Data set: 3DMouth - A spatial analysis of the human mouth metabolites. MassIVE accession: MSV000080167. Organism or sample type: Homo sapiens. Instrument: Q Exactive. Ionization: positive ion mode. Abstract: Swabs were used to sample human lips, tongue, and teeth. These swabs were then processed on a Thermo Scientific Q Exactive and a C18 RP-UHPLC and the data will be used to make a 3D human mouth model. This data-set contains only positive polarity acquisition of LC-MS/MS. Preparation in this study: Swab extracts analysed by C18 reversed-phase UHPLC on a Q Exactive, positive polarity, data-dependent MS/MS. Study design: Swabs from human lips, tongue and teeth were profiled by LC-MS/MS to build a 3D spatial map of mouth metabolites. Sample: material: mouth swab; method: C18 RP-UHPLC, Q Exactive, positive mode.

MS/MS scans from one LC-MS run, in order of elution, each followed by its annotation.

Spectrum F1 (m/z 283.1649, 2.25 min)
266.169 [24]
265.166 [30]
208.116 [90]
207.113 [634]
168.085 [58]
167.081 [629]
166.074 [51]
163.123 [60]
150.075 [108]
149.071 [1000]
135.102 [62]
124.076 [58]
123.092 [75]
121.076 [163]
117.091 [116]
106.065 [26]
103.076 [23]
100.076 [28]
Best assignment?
Ion C14H23N2O4+, likely [M+H]+ of C14H22N2O4; structure open. (p = 0.99).
Peak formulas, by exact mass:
207.113 C11H15N2O2+ (loss of C3H8O2)
167.081 C8H11N2O2+ (loss of C6H12O2)
163.123 C10H15N2+ (loss of C4H8O4)
149.071 C8H9N2O+ (loss of C6H14O3)
135.102 C6H15O3+ (loss of C8H8N2O)
124.076 C7H10NO+ (loss of C7H13NO3)
123.092 C7H11N2+ (loss of C7H12O4)
121.076 C7H9N2+ (loss of C7H14O4)
117.091 C6H13O2+ (loss of C8H10N2O2)

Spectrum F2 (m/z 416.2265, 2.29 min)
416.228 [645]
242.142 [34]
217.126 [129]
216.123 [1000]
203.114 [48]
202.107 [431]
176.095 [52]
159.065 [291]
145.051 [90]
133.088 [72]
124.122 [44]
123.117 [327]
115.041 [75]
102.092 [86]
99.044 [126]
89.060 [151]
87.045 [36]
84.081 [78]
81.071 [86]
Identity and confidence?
Ion C20H34NO8+, likely [M+H]+ of C20H33NO8; structure open. (p = 0.96).
Peak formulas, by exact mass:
416.228 C20H34NO8+ (precursor)
216.123 C10H18NO4+
202.107 C9H16NO4+
159.065 C7H11O4+
145.051 C6H9O4+
133.088 C6H13O3+
123.117 C9H15+
115.041 C5H7O3+
102.092 C5H12NO+
99.044 C5H7O2+
89.060 C4H9O2+
84.081 C5H10N+
81.071 C6H9+

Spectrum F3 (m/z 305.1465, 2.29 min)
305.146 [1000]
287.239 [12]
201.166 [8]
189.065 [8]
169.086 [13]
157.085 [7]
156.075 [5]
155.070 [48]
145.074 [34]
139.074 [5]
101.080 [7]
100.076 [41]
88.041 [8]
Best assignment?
Ion C14H22N2NaO4+, likely [M+Na]+ of C14H22N2O4; structure open. Class: Benzene and substituted derivatives. This ion alone may not settle the call. (p = 0.92).
Peak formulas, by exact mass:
305.146 C14H22N2NaO4+ (precursor)
189.065 C8H10N2NaO2+ (loss of C6H12O2)
145.074 C7H10N2Na+ (loss of C7H12O4)
139.074 C6H12NaO2+ (loss of C8H10N2O2)
100.076 C5H10NO+
88.041 C3H6NO2+
